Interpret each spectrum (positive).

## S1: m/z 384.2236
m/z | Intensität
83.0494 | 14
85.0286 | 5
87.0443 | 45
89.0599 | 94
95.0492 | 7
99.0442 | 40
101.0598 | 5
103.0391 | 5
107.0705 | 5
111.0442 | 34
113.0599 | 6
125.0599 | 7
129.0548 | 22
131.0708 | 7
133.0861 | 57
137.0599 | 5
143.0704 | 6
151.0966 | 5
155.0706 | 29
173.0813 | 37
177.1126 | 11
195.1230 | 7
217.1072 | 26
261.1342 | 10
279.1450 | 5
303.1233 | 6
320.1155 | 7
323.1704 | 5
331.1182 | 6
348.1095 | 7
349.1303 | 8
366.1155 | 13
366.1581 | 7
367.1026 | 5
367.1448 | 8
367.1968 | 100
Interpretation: C16H34NO9+; most likely C16H30O9 as [M+NH4]+. No structure assigned. (p = 0.93). RT 189 s.
Ranked candidates for C16H30O9 [M+NH4]+: OCCOCCOCCOCCOCCOC1COC2C(O)COC12 (in silico) 0.17; none of these 0.83
Fragment ions: 83.0494: C5H7O+; 85.0286: C4H5O2+; 87.0443: C4H7O2+; 89.0599: C4H9O2+; 95.0492: C6H7O+; 99.0442: C5H7O2+; 101.0598: C5H9O2+; 103.0391: C4H7O3+; 107.0705: C4H11O3+; 111.0442: C6H7O2+; 113.0599: C6H9O2+; 125.0599: C7H9O2+; 129.0548: C6H9O3+; 131.0708: C6H11O3+; 133.0861: C6H13O3+; 137.0599: C8H9O2+; 143.0704: C7H11O3+; 151.0966: C6H15O4+; 155.0706: C8H11O3+; 173.0813: C8H13O4+; 177.1126: C8H17O4+; 195.1230: C8H19O5+ (loss of C8H15NO4); 279.1450: C12H23O7+ (loss of C4H11NO2); 323.1704: C14H27O8+ (loss of C2H7NO); 367.1968: C16H31O9+ (loss of NH3)

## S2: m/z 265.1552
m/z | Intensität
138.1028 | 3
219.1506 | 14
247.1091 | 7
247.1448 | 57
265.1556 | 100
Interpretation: Ion formula C14H21N2O3+; adduct and structure open. (p = 1.00). RT 190 s.
Fragment ions: 247.1448: C14H19N2O2+ (loss of H2O); 265.1556: C14H21N2O3+ (precursor)

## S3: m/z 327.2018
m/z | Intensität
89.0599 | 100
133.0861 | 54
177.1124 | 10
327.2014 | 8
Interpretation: Ion formula C14H31O8+; adduct and structure open. Likely class: Organooxygen compounds. (p = 1.00). RT 190 s.
Fragment ions: 89.0599: C4H9O2+; 133.0861: C6H13O3+ (loss of C8H18O5); 177.1124: C8H17O4+ (loss of C6H14O4); 327.2014: C14H31O8+ (precursor)

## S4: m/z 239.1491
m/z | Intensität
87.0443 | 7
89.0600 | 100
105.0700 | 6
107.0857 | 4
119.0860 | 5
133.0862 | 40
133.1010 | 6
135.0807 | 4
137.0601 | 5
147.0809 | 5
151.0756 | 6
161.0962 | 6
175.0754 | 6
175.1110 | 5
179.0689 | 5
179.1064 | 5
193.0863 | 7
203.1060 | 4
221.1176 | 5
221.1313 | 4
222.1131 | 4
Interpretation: C10H23O6+; most likely C10H22O6 as [M+H]+. No structure assigned. (p = 0.92). RT 194 s.
Ranked candidates for C10H22O6 [M+H]+: pentaethylene glycol, OCCOCCOCCOCCOCCO 0.40; none of these 0.60
Fragment ions: 87.0443: C4H7O2+ (loss of C6H16O4); 89.0600: C4H9O2+ (loss of C6H14O4); 105.0700: C8H9+ (loss of C2H14O6); 107.0857: C8H11+ (loss of C2H12O6); 119.0860: C9H11+ (loss of CH12O6); 133.0862: C6H13O3+ (loss of C4H10O3); 135.0807: C9H11O+ (loss of CH12O5); 137.0601: C8H9O2+ (loss of C2H14O4); 151.0756: C9H11O2+ (loss of CH12O4)

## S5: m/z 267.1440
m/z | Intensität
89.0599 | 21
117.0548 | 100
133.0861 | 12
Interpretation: Ion formula C11H23O7+; adduct and structure open. Likely class: Carboxylic acids and derivatives. (p = 1.00). RT 196 s.
Fragment ions: 89.0599: C4H9O2+ (loss of C7H14O5); 117.0548: C5H9O3+ (loss of C6H14O4); 133.0861: C6H13O3+ (loss of C5H10O4)

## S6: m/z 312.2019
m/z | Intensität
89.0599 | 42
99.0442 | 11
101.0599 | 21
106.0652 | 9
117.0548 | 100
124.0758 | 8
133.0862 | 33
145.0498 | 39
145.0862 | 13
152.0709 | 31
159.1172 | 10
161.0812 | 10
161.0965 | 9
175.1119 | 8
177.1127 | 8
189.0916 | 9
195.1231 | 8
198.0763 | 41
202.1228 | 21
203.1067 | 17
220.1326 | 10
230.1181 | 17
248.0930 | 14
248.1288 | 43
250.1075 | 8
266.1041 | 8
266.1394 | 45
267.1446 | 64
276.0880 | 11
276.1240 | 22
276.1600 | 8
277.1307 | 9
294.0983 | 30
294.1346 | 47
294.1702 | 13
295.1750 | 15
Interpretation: Ion formula C13H30NO7+; adduct and structure open. (p = 0.97). RT 196 s.
Fragment ions: 89.0599: C4H9O2+; 99.0442: C5H7O2+; 101.0599: C5H9O2+; 117.0548: C5H9O3+ (loss of C8H21NO4); 133.0862: C6H13O3+ (loss of C7H17NO4); 145.0498: C6H9O4+ (loss of C7H21NO3); 145.0862: C7H13O3+ (loss of C6H17NO4); 152.0709: C8H10NO2+ (loss of C5H20O5); 159.1172: C12H15+ (loss of CH15NO7); 161.0812: C7H13O4+ (loss of C6H17NO3); 161.0965: C11H13O+ (loss of C2H17NO6); 177.1127: C8H17O4+ (loss of C5H13NO3); 195.1231: C8H19O5+ (loss of C5H11NO2); 267.1446: C11H23O7+ (loss of C2H7N); 295.1750: C13H27O7+ (loss of NH3)

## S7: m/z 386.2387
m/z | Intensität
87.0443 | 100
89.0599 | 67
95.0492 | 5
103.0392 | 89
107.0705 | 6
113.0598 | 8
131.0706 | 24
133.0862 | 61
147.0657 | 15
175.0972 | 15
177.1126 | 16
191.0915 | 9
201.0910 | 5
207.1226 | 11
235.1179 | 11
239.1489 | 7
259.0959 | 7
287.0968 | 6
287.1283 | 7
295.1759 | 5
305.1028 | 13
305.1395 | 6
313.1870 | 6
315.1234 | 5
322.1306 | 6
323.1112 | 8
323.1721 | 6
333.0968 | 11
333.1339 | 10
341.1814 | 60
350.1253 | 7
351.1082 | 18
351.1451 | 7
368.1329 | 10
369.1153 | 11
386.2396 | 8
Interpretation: C16H36NO9+; most likely C16H32O9 as [M+NH4]+. No structure assigned. (p = 0.96). RT 197 s.
Ranked candidates for C16H32O9 [M+NH4]+: CCOC(=O)COCCOCCOCCOCCOCCOCCO 0.16; none of these 0.84
Fragment ions: 87.0443: C4H7O2+; 89.0599: C4H9O2+; 95.0492: C6H7O+; 103.0392: C4H7O3+; 107.0705: C4H11O3+; 113.0598: C6H9O2+; 131.0706: C6H11O3+; 133.0862: C6H13O3+; 147.0657: C6H11O4+; 175.0972: C8H15O4+; 177.1126: C8H17O4+; 191.0915: C8H15O5+ (loss of C8H21NO4); 201.0910: C13H13O2+ (loss of C3H23NO7); 207.1226: C9H19O5+ (loss of C7H17NO4); 239.1489: C10H23O6+ (loss of C6H13NO3); 295.1759: C13H27O7+ (loss of C3H9NO2); 313.1870: C13H29O8+ (loss of C3H7NO); 341.1814: C14H29O9+ (loss of C2H7N); 386.2396: C16H36NO9+ (precursor)

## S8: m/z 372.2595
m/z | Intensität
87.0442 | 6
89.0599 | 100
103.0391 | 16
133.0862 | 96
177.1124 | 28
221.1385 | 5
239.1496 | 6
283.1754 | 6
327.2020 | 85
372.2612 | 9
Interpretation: C16H38NO8+; most likely C16H34O8 as [M+NH4]+. No structure assigned. Likely class: Organooxygen compounds. (p = 0.96). RT 199 s.
Ranked candidates for C16H34O8 [M+NH4]+: CCOCCOCCOCCOCCOCCOCCOCCO 0.20; none of these 0.80
Fragment ions: 87.0442: C4H7O2+; 89.0599: C4H9O2+; 103.0391: C4H7O3+; 133.0862: C6H13O3+; 177.1124: C8H17O4+ (loss of C8H21NO4); 239.1496: C10H23O6+ (loss of C6H15NO2); 283.1754: C12H27O7+ (loss of C4H11NO); 327.2020: C14H31O8+ (loss of C2H7N); 372.2612: C16H38NO8+ (precursor)

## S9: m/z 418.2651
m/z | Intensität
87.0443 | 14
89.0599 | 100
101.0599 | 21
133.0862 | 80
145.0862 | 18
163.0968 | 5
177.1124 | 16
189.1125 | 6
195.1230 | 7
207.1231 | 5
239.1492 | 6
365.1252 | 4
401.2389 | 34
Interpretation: C17H40NO10+; most likely C17H36O10 as [M+NH4]+. No structure assigned. (p = 0.99). RT 201 s.
Ranked candidates for C17H36O10 [M+NH4]+: OCCOCCOCCOCCOCCOCC(O)COCCOCCO (in silico) 0.08; OCCOCCOCCOCCOCC(O)COCCOCCOCCO (in silico) 0.07; none of these 0.85
Fragment ions: 87.0443: C4H7O2+; 89.0599: C4H9O2+; 101.0599: C5H9O2+; 133.0862: C6H13O3+; 145.0862: C7H13O3+; 163.0968: C7H15O4+; 177.1124: C8H17O4+; 189.1125: C9H17O4+; 195.1230: C8H19O5+; 207.1231: C9H19O5+; 239.1492: C10H23O6+ (loss of C7H17NO4); 401.2389: C17H37O10+ (loss of NH3)

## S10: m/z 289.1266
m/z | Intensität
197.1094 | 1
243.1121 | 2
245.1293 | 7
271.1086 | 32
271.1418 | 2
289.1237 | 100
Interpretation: No annotation. RT 204 s.

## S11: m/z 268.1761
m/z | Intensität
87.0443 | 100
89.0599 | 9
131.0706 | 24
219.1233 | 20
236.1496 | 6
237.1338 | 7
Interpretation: C11H26NO6+; most likely C11H22O6 as [M+NH4]+. No structure assigned. (p = 0.98). RT 209 s.
Ranked candidates for C11H22O6 [M+NH4]+: methyl 3-[2-[2-(2-methoxyethoxy)ethoxy]ethoxy]propanoate, COCCOCCOCCOCCC(=O)OC 0.12; none of these 0.88
Fragment ions: 87.0443: C4H7O2+ (loss of C7H19NO4); 89.0599: C4H9O2+ (loss of C7H17NO4); 131.0706: C6H11O3+ (loss of C5H15NO3); 219.1233: C10H19O5+ (loss of CH7NO); 236.1496: C10H22NO5+ (loss of CH4O); 237.1338: C10H21O6+ (loss of CH5N)

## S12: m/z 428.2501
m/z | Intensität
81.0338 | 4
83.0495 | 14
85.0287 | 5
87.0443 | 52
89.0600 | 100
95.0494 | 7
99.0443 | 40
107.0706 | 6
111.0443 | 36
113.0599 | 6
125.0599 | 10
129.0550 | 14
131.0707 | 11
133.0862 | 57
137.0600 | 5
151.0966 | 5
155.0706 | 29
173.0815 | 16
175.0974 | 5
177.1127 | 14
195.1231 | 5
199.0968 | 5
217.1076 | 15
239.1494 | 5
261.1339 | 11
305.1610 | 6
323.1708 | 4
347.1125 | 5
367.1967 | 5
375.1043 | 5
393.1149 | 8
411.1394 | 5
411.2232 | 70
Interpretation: C18H38NO10+; most likely C18H34O10 as [M+NH4]+. No structure assigned. (p = 0.98). RT 209 s.
Fragment ions: 81.0338: C5H5O+; 83.0495: C5H7O+; 85.0287: C4H5O2+; 87.0443: C4H7O2+; 89.0600: C4H9O2+; 95.0494: C6H7O+; 99.0443: C5H7O2+; 107.0706: C4H11O3+; 111.0443: C6H7O2+; 113.0599: C6H9O2+; 125.0599: C7H9O2+; 129.0550: C6H9O3+; 131.0707: C6H11O3+; 133.0862: C6H13O3+; 137.0600: C8H9O2+; 151.0966: C6H15O4+; 155.0706: C8H11O3+; 173.0815: C8H13O4+; 175.0974: C8H15O4+; 177.1127: C8H17O4+; 195.1231: C8H19O5+; 199.0968: C10H15O4+; 217.1076: C10H17O5+; 239.1494: C10H23O6+ (loss of C8H15NO4); 323.1708: C14H27O8+ (loss of C4H11NO2); 367.1967: C16H31O9+ (loss of C2H7NO); 411.2232: C18H35O10+ (loss of NH3)

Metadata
Source given for the study: environmental samples
Mass spectrometer: Q Exactive
Material: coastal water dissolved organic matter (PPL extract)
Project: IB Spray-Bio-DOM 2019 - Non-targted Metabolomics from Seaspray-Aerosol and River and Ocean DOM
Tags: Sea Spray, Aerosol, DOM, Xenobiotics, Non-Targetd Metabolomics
